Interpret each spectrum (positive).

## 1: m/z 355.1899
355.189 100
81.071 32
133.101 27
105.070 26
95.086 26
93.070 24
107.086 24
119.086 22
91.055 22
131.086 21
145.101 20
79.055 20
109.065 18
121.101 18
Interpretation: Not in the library, but it fragments like Canrenoic acid (CC12CCC(=O)C=C1C=CC1C2CCC2(C)C1CCC2(O)CCC(=O)O) offset by -4.0313 = -H4. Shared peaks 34, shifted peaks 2. So [M+H]+ of C22H26O4. Most simply four fewer hydrogens (two more double bonds or rings), position undetermined. The formula is firmer than the structure. Observed at 567 s.
Peak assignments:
  355.189 = C22H27O4+ precursor
  119.086 = C9H11+
  109.065 = C7H9O+
  107.086 = C8H11+
  105.070 = C8H9+
  95.086 = C7H11+
  93.070 = C7H9+
  91.055 = C7H7+
  81.071 = C6H9+
  79.055 = C6H7+

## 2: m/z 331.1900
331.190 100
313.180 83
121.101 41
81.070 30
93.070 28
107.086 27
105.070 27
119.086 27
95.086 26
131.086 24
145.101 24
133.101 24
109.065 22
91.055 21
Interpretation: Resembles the [M+H]+ spectrum of 5-[2-(furan-3-yl)ethyl]-8a-(hydroxymethyl)-5,6-dimethyl-3,4,4a,6,7,8-hexahydronaphthalene-1-carboxylic acid (CC1CCC2(CO)C(C(=O)O)=CCCC2C1(C)CCc1ccoc1, m/z 333.2060); the precursor differs by -H2. (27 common, 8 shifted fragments) That gives C20H26O4 ([M+H]+). The link is tentative. Observed at 577 s.
Peak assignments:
  331.190 = C20H27O4+ precursor
  313.180 = C20H25O3+
  119.086 = C9H11+
  107.086 = C8H11+
  105.070 = C8H9+
  95.086 = C7H11+
  93.070 = C7H9+
  91.055 = C7H7+
  81.070 = C6H9+

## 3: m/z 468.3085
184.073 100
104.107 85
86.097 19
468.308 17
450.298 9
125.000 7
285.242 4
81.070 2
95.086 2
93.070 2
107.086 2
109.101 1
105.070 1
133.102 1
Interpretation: [M+H]+ of LPC 14:0, C22H46NO7P (rule-based lipid annotation). The spectrum gives chain length, not branching or attachment site. Observed at 579 s.
Peak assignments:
  468.308 = C22H47NO7P+ precursor
  450.298 = C22H45NO6P+
  184.073 = C5H15NO4P+
  125.000 = C2H6O4P+
  104.107 = C5H14NO+
  86.097 = C5H12N+

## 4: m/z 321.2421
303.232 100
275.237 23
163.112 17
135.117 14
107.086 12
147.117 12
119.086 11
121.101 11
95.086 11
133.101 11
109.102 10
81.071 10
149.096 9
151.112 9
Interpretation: Ion C20H33O3+, likely [M+H]+ of C20H32O3; structure open. (p = 0.89). Observed at 577 s.
Possible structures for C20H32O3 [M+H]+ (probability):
  0.37 12,15-Epoxy-13,14-dimethyloctadeca-12,14,16-trienoic acid, CC=Cc1oc(CCCCCCCCCCC(=O)O)c(C)c1C
  0.06 6-Oxocativic acid, CC1=CC(=O)C2C(C)(C)CCCC2(C)C1CCC(C)CC(=O)O
  0.57 something else
Peak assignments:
  303.232 = C20H31O2+
  275.237 = C19H31O+
  163.112 = C11H15O+
  151.112 = C10H15O+
  149.096 = C10H13O+
  147.117 = C11H15+
  135.117 = C10H15+
  119.086 = C9H11+
  109.102 = C8H13+
  107.086 = C8H11+
  95.086 = C7H11+
  81.071 = C6H9+

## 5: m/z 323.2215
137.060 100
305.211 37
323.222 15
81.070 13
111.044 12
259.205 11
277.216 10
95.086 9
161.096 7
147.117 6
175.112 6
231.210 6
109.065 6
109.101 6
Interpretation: Composition C19H31O4+; not identified further. (p = 0.99). Observed at 583 s.
Peak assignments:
  323.222 = C19H31O4+ precursor
  305.211 = C19H29O3+
  277.216 = C18H29O2+
  259.205 = C18H27O+
  231.210 = C17H27+
  175.112 = C12H15O+
  161.096 = C11H13O+
  147.117 = C11H15+
  137.060 = C8H9O2+
  111.044 = C6H7O2+
  109.101 = C8H13+
  109.065 = C7H9O+
  95.086 = C7H11+
  81.070 = C6H9+

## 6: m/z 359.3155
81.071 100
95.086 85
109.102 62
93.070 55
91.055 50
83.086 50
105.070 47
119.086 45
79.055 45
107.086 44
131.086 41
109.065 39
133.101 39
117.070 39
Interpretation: Tentative composition C21H43O4+. (p = 0.81). Observed at 593 s.
Peak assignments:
  119.086 = C9H11+
  117.070 = C9H9+
  109.102 = C8H13+
  109.065 = C7H9O+
  107.086 = C8H11+
  105.070 = C8H9+
  95.086 = C7H11+
  93.070 = C7H9+
  91.055 = C7H7+
  83.086 = C6H11+
  81.071 = C6H9+
  79.055 = C6H7+

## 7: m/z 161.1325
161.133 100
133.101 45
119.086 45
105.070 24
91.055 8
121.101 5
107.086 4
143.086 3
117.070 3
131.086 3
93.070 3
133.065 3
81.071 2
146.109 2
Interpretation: Composition C12H17+; not identified further. (p = 1.00). Observed at 566 s.
Peak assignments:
  161.133 = C12H17+ precursor
  119.086 = C9H11+
  117.070 = C9H9+
  107.086 = C8H11+
  105.070 = C8H9+
  93.070 = C7H9+
  91.055 = C7H7+
  81.071 = C6H9+

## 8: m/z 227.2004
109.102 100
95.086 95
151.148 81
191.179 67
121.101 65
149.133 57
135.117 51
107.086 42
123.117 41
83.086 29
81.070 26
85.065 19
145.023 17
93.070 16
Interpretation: Composition C14H27O2+; not identified further. (p = 1.00). Observed at 578 s.
Peak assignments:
  191.179 = C14H23+
  151.148 = C11H19+
  149.133 = C11H17+
  123.117 = C9H15+
  109.102 = C8H13+
  107.086 = C8H11+
  95.086 = C7H11+
  93.070 = C7H9+
  85.065 = C5H9O+
  83.086 = C6H11+
  81.070 = C6H9+

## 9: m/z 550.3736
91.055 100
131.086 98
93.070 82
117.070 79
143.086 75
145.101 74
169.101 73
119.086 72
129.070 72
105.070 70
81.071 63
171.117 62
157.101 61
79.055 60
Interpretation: Composition C31H52NO7+; not identified further. (p = 0.93). Observed at 581 s.
Peak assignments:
  171.117 = C13H15+
  169.101 = C13H13+
  157.101 = C12H13+
  143.086 = C11H11+
  129.070 = C10H9+
  119.086 = C9H11+
  117.070 = C9H9+
  105.070 = C8H9+
  93.070 = C7H9+
  91.055 = C7H7+
  81.071 = C6H9+
  79.055 = C6H7+

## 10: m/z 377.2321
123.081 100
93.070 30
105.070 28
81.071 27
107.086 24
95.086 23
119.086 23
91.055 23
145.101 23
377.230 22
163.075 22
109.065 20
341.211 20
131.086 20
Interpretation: Composition C22H33O5+; not identified further. (p = 1.00). Observed at 586 s.
Peak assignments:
  377.230 = C22H33O5+ precursor
  341.211 = C22H29O3+
  163.075 = C10H11O2+
  123.081 = C8H11O+
  119.086 = C9H11+
  109.065 = C7H9O+
  107.086 = C8H11+
  105.070 = C8H9+
  95.086 = C7H11+
  93.070 = C7H9+
  91.055 = C7H7+
  81.071 = C6H9+

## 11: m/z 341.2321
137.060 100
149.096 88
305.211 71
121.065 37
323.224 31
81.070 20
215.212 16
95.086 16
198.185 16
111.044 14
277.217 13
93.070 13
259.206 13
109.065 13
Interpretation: Composition C19H33O5+; not identified further. (p = 1.00). Observed at 583 s.
Peak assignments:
  305.211 = C19H29O3+
  277.217 = C18H29O2+
  259.206 = C18H27O+
  149.096 = C10H13O+
  137.060 = C8H9O2+
  121.065 = C8H9O+
  111.044 = C6H7O2+
  109.065 = C7H9O+
  95.086 = C7H11+
  93.070 = C7H9+
  81.070 = C6H9+

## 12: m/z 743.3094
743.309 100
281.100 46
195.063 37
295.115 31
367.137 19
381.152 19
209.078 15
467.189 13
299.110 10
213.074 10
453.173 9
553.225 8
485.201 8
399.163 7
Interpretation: Ion C33H52NaO17+, likely [M+Na]+ of C33H52O17; structure open. Class: Carboxylic acids and derivatives. (p = 0.97). Observed at 573 s.
Possible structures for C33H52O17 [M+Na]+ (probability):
  0.16 COC(=O)CC(C)OC(=O)CC(C)OC(=O)CC(C)OC(=O)CC(C)OC(=O)CC(C)OC(=O)CC(C)OC(=O)CC(C)OC(=O)CC(C)O (in silico)
  0.84 something else
Peak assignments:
  743.309 = C33H52NaO17+ precursor
  553.225 = C25H38NaO12+
  485.201 = C21H34NaO11+
  467.189 = C21H32NaO10+
  453.173 = C20H30NaO10+
  399.163 = C17H28NaO9+
  381.152 = C17H26NaO8+
  367.137 = C16H24NaO8+
  299.110 = C12H20NaO7+
  295.115 = C13H20NaO6+
  281.100 = C12H18NaO6+
  213.074 = C8H14NaO5+
  209.078 = C9H14NaO4+
  195.063 = C8H12NaO4+

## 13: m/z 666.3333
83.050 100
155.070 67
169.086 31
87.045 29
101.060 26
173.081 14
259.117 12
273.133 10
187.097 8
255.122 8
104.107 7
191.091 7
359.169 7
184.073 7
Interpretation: Ion C30H52NO15+, likely [M+NH4]+ of C30H48O15; structure open. Class: Carboxylic acids and derivatives. (p = 0.98). Observed at 571 s.
Peak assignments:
  273.133 = C13H21O6+
  259.117 = C12H19O6+
  191.091 = C8H15O5+
  187.097 = C9H15O4+
  173.081 = C8H13O4+
  169.086 = C9H13O3+
  155.070 = C8H11O3+
  101.060 = C5H9O2+
  87.045 = C4H7O2+
  83.050 = C5H7O+

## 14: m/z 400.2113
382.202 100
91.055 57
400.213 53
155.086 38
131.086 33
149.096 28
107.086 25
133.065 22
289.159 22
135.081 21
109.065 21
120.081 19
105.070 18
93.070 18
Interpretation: Composition C23H30NO5+; not identified further. (p = 0.99). Observed at 575 s.
Peak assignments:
  400.213 = C23H30NO5+ precursor
  382.202 = C23H28NO4+
  289.159 = C21H21O+
  155.086 = C12H11+
  149.096 = C10H13O+
  135.081 = C9H11O+
  133.065 = C9H9O+
  120.081 = C8H10N+
  109.065 = C7H9O+
  107.086 = C8H11+
  105.070 = C8H9+
  93.070 = C7H9+
  91.055 = C7H7+

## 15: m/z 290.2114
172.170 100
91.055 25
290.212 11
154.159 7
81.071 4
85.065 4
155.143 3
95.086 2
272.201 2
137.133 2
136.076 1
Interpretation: Ion C18H28NO2+, likely [M+H]+ of C18H27NO2; structure open. Class: Benzene and substituted derivatives. (p = 0.97). Observed at 591 s.
Peak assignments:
  290.212 = C18H28NO2+ precursor
  172.170 = C10H22NO+
  154.159 = C10H20N+
  91.055 = C7H7+
  81.071 = C6H9+

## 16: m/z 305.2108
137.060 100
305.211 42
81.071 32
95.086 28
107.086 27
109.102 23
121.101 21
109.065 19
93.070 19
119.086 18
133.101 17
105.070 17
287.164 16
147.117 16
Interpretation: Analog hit: FA 18:4;O | [M+H-H2O]+ | delta +30.0106 | +CH2O. (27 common, 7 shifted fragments) That gives C19H29O3+. The scaffold is a hypothesis. Observed at 595 s.
Peak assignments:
  305.211 = C19H29O3+ precursor
  147.117 = C11H15+
  137.060 = C8H9O2+
  119.086 = C9H11+
  109.102 = C8H13+
  109.065 = C7H9O+
  107.086 = C8H11+
  105.070 = C8H9+
  95.086 = C7H11+
  93.070 = C7H9+
  81.071 = C6H9+

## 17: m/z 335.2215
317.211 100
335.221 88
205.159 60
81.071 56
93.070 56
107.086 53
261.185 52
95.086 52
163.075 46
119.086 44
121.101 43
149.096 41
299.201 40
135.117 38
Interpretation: Composition C20H31O4+; not identified further. (p = 1.00). Observed at 582 s.
Possible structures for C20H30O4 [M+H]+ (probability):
  0.07 bicyclo-PGE2, CCCCC1C(=O)CCC2C(CC=CCCCC(=O)O)C(=O)CC12
  0.05 CC(C)C1(O)C=C2C(=O)CC3C(C)(C(=O)O)CCCC3(C)C2CC1
  0.88 something else
Peak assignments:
  335.221 = C20H31O4+ precursor
  317.211 = C20H29O3+
  299.201 = C20H27O2+
  261.185 = C17H25O2+
  205.159 = C14H21O+
  163.075 = C10H11O2+
  149.096 = C10H13O+
  135.117 = C10H15+
  119.086 = C9H11+
  107.086 = C8H11+
  95.086 = C7H11+
  93.070 = C7H9+
  81.071 = C6H9+

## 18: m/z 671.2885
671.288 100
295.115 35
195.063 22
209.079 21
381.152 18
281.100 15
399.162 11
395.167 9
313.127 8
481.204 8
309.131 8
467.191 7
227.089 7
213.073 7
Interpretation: Ion C30H48NaO15+, likely [M+Na]+ of C30H48O15; structure open. Class: Carboxylic acids and derivatives. (p = 0.94). Observed at 569 s.
Peak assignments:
  671.288 = C30H48NaO15+ precursor
  481.204 = C22H34NaO10+
  399.162 = C17H28NaO9+
  395.167 = C18H28NaO8+
  381.152 = C17H26NaO8+
  313.127 = C13H22NaO7+
  309.131 = C14H22NaO6+
  295.115 = C13H20NaO6+
  281.100 = C12H18NaO6+
  227.089 = C9H16NaO5+
  213.073 = C8H14NaO5+
  209.079 = C9H14NaO4+
  195.063 = C8H12NaO4+

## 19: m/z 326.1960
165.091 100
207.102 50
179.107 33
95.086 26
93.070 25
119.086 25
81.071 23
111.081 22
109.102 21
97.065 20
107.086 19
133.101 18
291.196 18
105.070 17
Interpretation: Composition C17H28NO5+; not identified further. (p = 0.96). Observed at 586 s.
Peak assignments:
  207.102 = C12H15O3+
  179.107 = C11H15O2+
  165.091 = C10H13O2+
  119.086 = C9H11+
  111.081 = C7H11O+
  109.102 = C8H13+
  107.086 = C8H11+
  105.070 = C8H9+
  97.065 = C6H9O+
  95.086 = C7H11+
  93.070 = C7H9+
  81.071 = C6H9+

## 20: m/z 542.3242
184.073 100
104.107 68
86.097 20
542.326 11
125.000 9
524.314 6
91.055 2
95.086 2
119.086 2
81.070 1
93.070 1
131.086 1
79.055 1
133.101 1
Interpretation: [M+H]+ of LPC 20:5, C28H48NO7P (rule-based lipid annotation). The chain is known only by its carbons and double bonds. Observed at 584 s.
Peak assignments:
  542.326 = C28H49NO7P+ precursor
  524.314 = C28H47NO6P+
  184.073 = C5H15NO4P+
  125.000 = C2H6O4P+
  104.107 = C5H14NO+
  86.097 = C5H12N+

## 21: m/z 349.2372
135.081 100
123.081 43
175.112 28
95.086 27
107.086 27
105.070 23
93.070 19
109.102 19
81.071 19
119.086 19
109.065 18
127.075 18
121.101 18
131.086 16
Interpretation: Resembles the [M+H]+ spectrum of 8-[3-oxo-2-[(E)-pent-2-enyl]cyclopenten-1-yl]octanoic acid (CCC=CCC1=C(CCCCCCCC(=O)O)CCC1=O, m/z 293.2111); the precursor differs by +C3H4O. 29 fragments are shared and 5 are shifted. So [M+H]+ of C21H32O4. Treat the relationship as a lead only. Observed at 591 s.
Peak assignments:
  175.112 = C12H15O+
  135.081 = C9H11O+
  123.081 = C8H11O+
  119.086 = C9H11+
  109.102 = C8H13+
  109.065 = C7H9O+
  107.086 = C8H11+
  105.070 = C8H9+
  95.086 = C7H11+
  93.070 = C7H9+
  81.071 = C6H9+

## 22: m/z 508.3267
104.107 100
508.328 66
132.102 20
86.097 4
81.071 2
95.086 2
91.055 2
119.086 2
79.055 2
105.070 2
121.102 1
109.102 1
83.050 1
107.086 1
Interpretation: Composition C28H46NO7+; not identified further. (p = 0.93). Observed at 574 s.
Peak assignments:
  508.328 = C28H46NO7+ precursor
  132.102 = C6H14NO2+
  104.107 = C5H14NO+
  86.097 = C5H12N+

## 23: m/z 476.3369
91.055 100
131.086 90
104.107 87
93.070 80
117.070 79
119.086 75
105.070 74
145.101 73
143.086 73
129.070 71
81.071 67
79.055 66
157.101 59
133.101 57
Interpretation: Composition C28H46NO5+; not identified further. (p = 0.99). Observed at 592 s.
Peak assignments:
  157.101 = C12H13+
  143.086 = C11H11+
  129.070 = C10H9+
  119.086 = C9H11+
  117.070 = C9H9+
  105.070 = C8H9+
  104.107 = C5H14NO+
  93.070 = C7H9+
  91.055 = C7H7+
  81.071 = C6H9+
  79.055 = C6H7+

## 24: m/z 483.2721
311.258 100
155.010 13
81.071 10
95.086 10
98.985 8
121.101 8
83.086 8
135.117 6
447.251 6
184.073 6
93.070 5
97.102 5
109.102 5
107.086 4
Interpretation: Ion C22H44O9P+, likely [M+H]+ of C22H43O9P; structure open. Class: Glycerophospholipids. (p = 0.97). Observed at 589 s.
Peak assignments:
  447.251 = C22H40O7P+
  311.258 = C19H35O3+
  155.010 = C3H8O5P+
  135.117 = C10H15+
  109.102 = C8H13+
  107.086 = C8H11+
  98.985 = H4O4P+
  97.102 = C7H13+
  95.086 = C7H11+
  93.070 = C7H9+
  83.086 = C6H11+
  81.071 = C6H9+

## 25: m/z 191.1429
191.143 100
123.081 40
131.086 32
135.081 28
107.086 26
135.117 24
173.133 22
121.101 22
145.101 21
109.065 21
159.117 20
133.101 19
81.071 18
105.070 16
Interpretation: Composition C13H19O+; not identified further. (p = 1.00). Observed at 574 s.
Peak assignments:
  191.143 = C13H19O+ precursor
  173.133 = C13H17+
  159.117 = C12H15+
  135.117 = C10H15+
  135.081 = C9H11O+
  123.081 = C8H11O+
  109.065 = C7H9O+
  107.086 = C8H11+
  105.070 = C8H9+
  81.071 = C6H9+

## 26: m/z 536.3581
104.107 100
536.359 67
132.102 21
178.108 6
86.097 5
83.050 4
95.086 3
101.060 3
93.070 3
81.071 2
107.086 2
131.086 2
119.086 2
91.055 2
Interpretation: Composition C30H50NO7+; not identified further. (p = 0.99). Observed at 590 s.
Peak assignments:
  536.359 = C30H50NO7+ precursor
  178.108 = C7H16NO4+
  132.102 = C6H14NO2+
  104.107 = C5H14NO+
  86.097 = C5H12N+
  83.050 = C5H7O+

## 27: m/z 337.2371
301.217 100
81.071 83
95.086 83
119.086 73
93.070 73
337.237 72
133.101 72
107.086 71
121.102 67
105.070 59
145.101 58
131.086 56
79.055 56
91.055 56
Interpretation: Composition C20H33O4+; not identified further. (p = 1.00). Observed at 566 s.
Peak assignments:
  337.237 = C20H33O4+ precursor
  301.217 = C20H29O2+
  119.086 = C9H11+
  107.086 = C8H11+
  105.070 = C8H9+
  95.086 = C7H11+
  93.070 = C7H9+
  91.055 = C7H7+
  81.071 = C6H9+
  79.055 = C6H7+

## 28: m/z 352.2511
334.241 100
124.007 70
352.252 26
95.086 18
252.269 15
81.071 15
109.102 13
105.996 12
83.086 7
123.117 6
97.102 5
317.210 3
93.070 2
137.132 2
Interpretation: Ion C17H38NO4S+, likely [M+H]+ of C17H37NO4S; structure open. Class: Organic sulfonic acids and derivatives. (p = 0.98). Observed at 582 s.
Possible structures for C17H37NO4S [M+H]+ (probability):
  0.30 Capnine, CC(C)CCCCCCCCCCCC(O)C(N)CS(=O)(=O)O
  0.08 CCCCCCCCCCCCCCC(O)C(N)CS(=O)(=O)O (in silico)
  0.62 something else
Peak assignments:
  352.252 = C17H38NO4S+ precursor
  334.241 = C17H36NO3S+
  252.269 = C17H34N+
  124.007 = C2H6NO3S+
  123.117 = C9H15+
  109.102 = C8H13+
  105.996 = C2H4NO2S+
  97.102 = C7H13+
  95.086 = C7H11+
  83.086 = C6H11+
  81.071 = C6H9+

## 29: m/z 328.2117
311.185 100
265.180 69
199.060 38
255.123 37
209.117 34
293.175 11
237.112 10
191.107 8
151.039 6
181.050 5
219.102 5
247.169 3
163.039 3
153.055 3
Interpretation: Ion C17H30NO5+, likely [M+NH4]+ of C17H26O5; structure open. (p = 0.95). Observed at 579 s.
Peak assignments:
  311.185 = C17H27O5+
  293.175 = C17H25O4+
  265.180 = C16H25O3+
  255.123 = C13H19O5+
  209.117 = C12H17O3+
  199.060 = C9H11O5+
  151.039 = C8H7O3+

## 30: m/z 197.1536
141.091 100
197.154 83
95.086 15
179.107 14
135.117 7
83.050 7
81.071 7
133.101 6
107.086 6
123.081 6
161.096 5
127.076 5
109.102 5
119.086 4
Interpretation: Composition C12H21O2+; not identified further. (p = 1.00). Observed at 591 s.
Peak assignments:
  197.154 = C12H21O2+ precursor
  141.091 = C8H13O2+
  135.117 = C10H15+
  127.076 = C7H11O2+
  123.081 = C8H11O+
  109.102 = C8H13+
  107.086 = C8H11+
  95.086 = C7H11+
  83.050 = C5H7O+
  81.071 = C6H9+

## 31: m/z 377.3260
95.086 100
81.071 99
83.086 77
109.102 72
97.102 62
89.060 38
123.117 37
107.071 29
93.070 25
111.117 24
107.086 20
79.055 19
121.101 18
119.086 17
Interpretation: Ion C21H45O5+, likely [M+H]+ of C21H44O5; structure open. (p = 0.82). Observed at 593 s.
Peak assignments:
  123.117 = C9H15+
  119.086 = C9H11+
  111.117 = C8H15+
  109.102 = C8H13+
  107.086 = C8H11+
  107.071 = C4H11O3+
  97.102 = C7H13+
  95.086 = C7H11+
  93.070 = C7H9+
  83.086 = C6H11+
  81.071 = C6H9+
  79.055 = C6H7+

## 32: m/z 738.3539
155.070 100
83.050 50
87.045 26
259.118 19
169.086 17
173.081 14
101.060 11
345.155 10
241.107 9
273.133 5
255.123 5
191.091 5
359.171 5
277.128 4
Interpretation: Ion C33H56NO17+, likely [M+NH4]+ of C33H52O17; structure open. Class: Carboxylic acids and derivatives. (p = 0.98). Observed at 573 s.
Peak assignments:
  359.171 = C17H27O8+
  345.155 = C16H25O8+
  273.133 = C13H21O6+
  259.118 = C12H19O6+
  255.123 = C13H19O5+
  241.107 = C12H17O5+
  191.091 = C8H15O5+
  173.081 = C8H13O4+
  169.086 = C9H13O3+
  155.070 = C8H11O3+
  101.060 = C5H9O2+
  87.045 = C4H7O2+
  83.050 = C5H7O+

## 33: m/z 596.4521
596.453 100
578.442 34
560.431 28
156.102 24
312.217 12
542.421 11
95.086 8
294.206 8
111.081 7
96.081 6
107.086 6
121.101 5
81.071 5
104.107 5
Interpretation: Composition C34H62NO7+; not identified further. (p = 0.99). Observed at 590 s.
Peak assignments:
  596.453 = C34H62NO7+ precursor
  578.442 = C34H60NO6+
  560.431 = C34H58NO5+
  542.421 = C34H56NO4+
  312.217 = C17H30NO4+
  294.206 = C17H28NO3+
  156.102 = C8H14NO2+
  111.081 = C7H11O+
  107.086 = C8H11+
  104.107 = C5H14NO+
  96.081 = C6H10N+
  95.086 = C7H11+
  81.071 = C6H9+

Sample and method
Source given for the study: environmental samples
Instrument: Q Exactive
Material: seawater dissolved organic matter
Method: DDA acquisition, positive mode
Study: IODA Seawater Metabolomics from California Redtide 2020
